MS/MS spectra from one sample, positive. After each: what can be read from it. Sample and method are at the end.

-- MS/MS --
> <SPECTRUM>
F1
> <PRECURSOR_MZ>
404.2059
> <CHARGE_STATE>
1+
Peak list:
69.0331:5 [C4H5O+]
83.0488:4 [C5H7O+]
93.0699:13 [C7H9+]
105.0694:95 [C8H9+]
111.0437:4
119.0489:100 [C8H7O+]
120.0518:9
121.0646:39 [C8H9O+]
129.0547:10 [C6H9O3+]
137.0595:5 [C8H9O2+]
147.0654:12 [C6H11O4+]
265.1084:8 [C14H17O5+]
267.1233:13 [C14H19O5+]
283.1186:6 [C14H19O6+]
387.1802:13 [C22H27O6+ (loss of NH3)]
-> C22H30NO6+; most likely C22H26O6 as [M+NH4]+. No structure assigned. It comes off at 510 s.
Structure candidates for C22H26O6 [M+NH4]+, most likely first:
  Cc1ccc(C2OC3COC(c4ccc(C)cc4)OC3C(C(O)CO)O2)cc1, p=0.44
  Cc1ccc(C2OCC(C(O)C(O)C3COC(c4ccc(C)cc4)O3)O2)cc1, p=0.07
  Cc1ccc(C2OCC(C3OC(c4ccc(C)cc4)OC3C(O)CO)O2)cc1, p=0.04
  Cc1cccc(C2OC3COC(c4cccc(C)c4)OC3C(C(O)CO)O2)c1, p=0.03
  something else, p=0.42

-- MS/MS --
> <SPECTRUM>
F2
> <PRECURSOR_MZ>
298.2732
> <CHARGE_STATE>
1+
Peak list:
67.0535:3
69.0697:3
79.0538:2
81.0695:11 [C6H9+]
83.0850:7 [C6H11+]
84.0808:2
95.0852:17 [C7H11+]
97.1010:4
109.1009:6 [C8H13+]
123.1160:2
252.2684:100 [C17H34N+ (loss of CH2O2)]
253.2718:15
254.2738:1
298.2734:68 [C18H36NO2+ (precursor)]
-> C18H36NO2+; most likely C18H35NO2 as [M+H]+. No structure assigned. It comes off at 619 s.
Structure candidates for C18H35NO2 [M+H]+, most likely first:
  2-aminooctadec-9-enoic acid, CCCCCCCCC=CCCCCCCC(N)C(=O)O, p=0.41
  6-dodecylpiperidine-2-carboxylic acid, CCCCCCCCCCCCC1CCCC(C(=O)O)N1, p=0.06
  something else, p=0.53

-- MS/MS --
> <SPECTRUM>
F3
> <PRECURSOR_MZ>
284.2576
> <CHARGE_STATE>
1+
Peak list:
67.0538:5 [C5H7+]
69.0693:4
70.0650:1
74.0234:1
79.0540:2
81.0694:18 [C6H9+]
83.0852:8 [C6H11+]
84.0809:2
93.0697:1
95.0851:25 [C7H11+]
96.0886:2
97.1007:5 [C7H13+]
98.0964:2
109.1009:12 [C8H13+]
110.1047:1
112.1127:1
123.1165:4
125.1321:1
137.1319:2
221.2257:1
238.2525:100 [C16H32N+ (loss of CH2O2)]
239.2561:16
284.2580:75 [C17H34NO2+ (precursor)]
-> C17H34NO2+; most likely C17H33NO2 as [M+H]+. No structure assigned. It comes off at 584 s.
Structure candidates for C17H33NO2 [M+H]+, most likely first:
  CCCCCCCCCCCC1CCCC(C(=O)O)N1 (in silico), p=0.09
  CCCCCCC=CCCCCCCCC(N)C(=O)O (in silico), p=0.08
  5-dodecylpyrrolidine-2-carboxylic acid, CCCCCCCCCCCCC1CCC(C(=O)O)N1, p=0.08
  something else, p=0.75

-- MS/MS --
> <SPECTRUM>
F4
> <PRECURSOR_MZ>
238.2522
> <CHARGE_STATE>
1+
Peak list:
67.0538:4 [C5H7+]
79.0534:5 [C6H7+]
81.0692:13 [C6H9+]
83.0849:6 [C6H11+]
95.0854:21 [C7H11+]
97.1010:4 [C7H13+]
109.1009:12 [C8H13+]
121.1006:5 [C9H13+]
123.1167:7 [C9H15+]
137.1331:8 [C10H17+]
151.1475:4 [C11H19+ (loss of C5H13N)]
238.2523:100 [C16H32N+ (precursor)]
-> Best ion formula, uncertain: C16H32N+. May be an in-source fragment of F3. It comes off at 585 s.

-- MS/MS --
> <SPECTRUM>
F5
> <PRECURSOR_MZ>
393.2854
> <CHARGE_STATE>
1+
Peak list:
126.0544:1
208.1441:1
209.1277:10 [C11H17N2O2+]
217.1142:1
218.1288:4
219.1127:1
275.1753:8 [C16H23N2O2+]
292.2015:18 [C16H26N3O2+]
293.1866:12 [C16H25N2O3+]
294.1877:2
302.1859:23
303.1895:4
358.2509:2
376.2589:100 [C21H34N3O3+ (loss of NH3)]
377.2621:22
378.2647:2
-> Ion formula C21H37N4O3+; adduct and structure open. Class: Benzene and substituted derivatives. It comes off at 535 s.

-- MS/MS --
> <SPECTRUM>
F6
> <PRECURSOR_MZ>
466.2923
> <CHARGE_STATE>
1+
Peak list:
69.0696:4
81.0697:6 [C6H9+]
83.0851:10 [C6H11+]
93.0696:4 [C7H9+]
95.0853:9 [C7H11+]
97.1011:7 [C7H13+]
98.9842:7 [H4O4P+]
107.0852:3
109.1005:4
111.1175:3
121.1009:5 [C9H13+]
123.1161:3
135.1165:5 [C10H15+]
149.1310:3
155.0101:3
198.0519:2
216.0633:7 [C5H15NO6P+]
251.2362:4 [C17H31O+]
294.2797:16 [C19H36NO+]
295.2825:3
325.2732:100 [C20H37O3+]
326.2770:20
405.2387:6 [C20H38O6P+ (loss of C2H7NO)]
448.2813:14 [C22H43NO6P+ (loss of H2O)]
466.2914:29 [C22H45NO7P+ (precursor)]
-> [M+H]+ of LPE 17:1, C22H44NO7P (rule-based lipid annotation). It comes off at 645 s.

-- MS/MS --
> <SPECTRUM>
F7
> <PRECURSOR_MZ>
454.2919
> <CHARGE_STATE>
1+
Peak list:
85.1007:5 [C6H13+]
95.0847:4 [C7H11+]
98.9832:4
109.1000:4
155.0110:5 [C3H8O5P+]
216.0621:5 [C5H15NO6P+]
282.2785:17 [C18H36NO+]
313.2736:100 [C19H37O3+]
314.2776:18
393.2394:9 [C19H38O6P+ (loss of C2H7NO)]
436.2816:14 [C21H43NO6P+ (loss of H2O)]
454.2921:35 [C21H45NO7P+ (precursor)]
-> LPE 16:0, C21H44NO7P, [M+H]+; lysophosphatidylethanolamine by its class-specific fragments. It comes off at 655 s.

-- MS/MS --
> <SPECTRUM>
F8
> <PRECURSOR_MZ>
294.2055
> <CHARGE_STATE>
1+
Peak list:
79.0538:2 [C6H7+]
81.0695:6 [C6H9+]
82.0650:2 [C5H8N+]
84.0439:1 [C4H6NO+]
84.0803:6 [C5H10N+]
91.0539:1 [C7H7+]
96.0804:6 [C6H10N+]
98.0961:1 [C6H12N+]
108.0807:1 [C7H10N+]
109.0644:6 [C7H9O+]
109.1006:1 [C8H13+]
113.0589:1 [C6H9O2+]
124.0756:3 [C7H10NO+]
125.0956:1 [C8H13O+]
126.0910:10 [C7H12NO+]
127.1114:2 [C8H15O+]
139.0385:1 [C7H7O3+]
150.0912:1 [C9H12NO+]
152.0701:22 [C8H10NO2+]
153.0736:2
168.1014:8 [C9H14NO2+]
169.1216:18 [C10H17O2+]
170.1261:2
211.1324:1 [C12H19O3+ (loss of C5H9N)]
221.1528:1 [C14H21O2+ (loss of C3H7NO)]
223.1324:15 [C13H19O3+ (loss of C4H9N)]
224.1358:2
247.1688:4 [C16H23O2+ (loss of CH5NO)]
248.1693:1
249.1478:3 [C15H21O3+ (loss of C2H7N)]
249.1842:4 [C16H25O2+ (loss of CH3NO)]
251.1637:3 [C15H23O3+ (loss of C2H5N)]
251.2001:2 [C16H27O2+ (loss of HNCO)]
276.1952:22 [C17H26NO2+ (loss of H2O)]
277.1975:4
294.2055:100 [C17H28NO3+ (precursor)]
-> Ion formula C17H28NO3+; adduct and structure open. It comes off at 424 s.

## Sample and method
Organism or sample type: Burkholderia
Acquired on: impact
Strain: Burkholderia multivorans ATCC 17616
Extract: ethyl acetate
Time: 48 h
Medium: LB
Project: Burkholderia trimethoprim LB
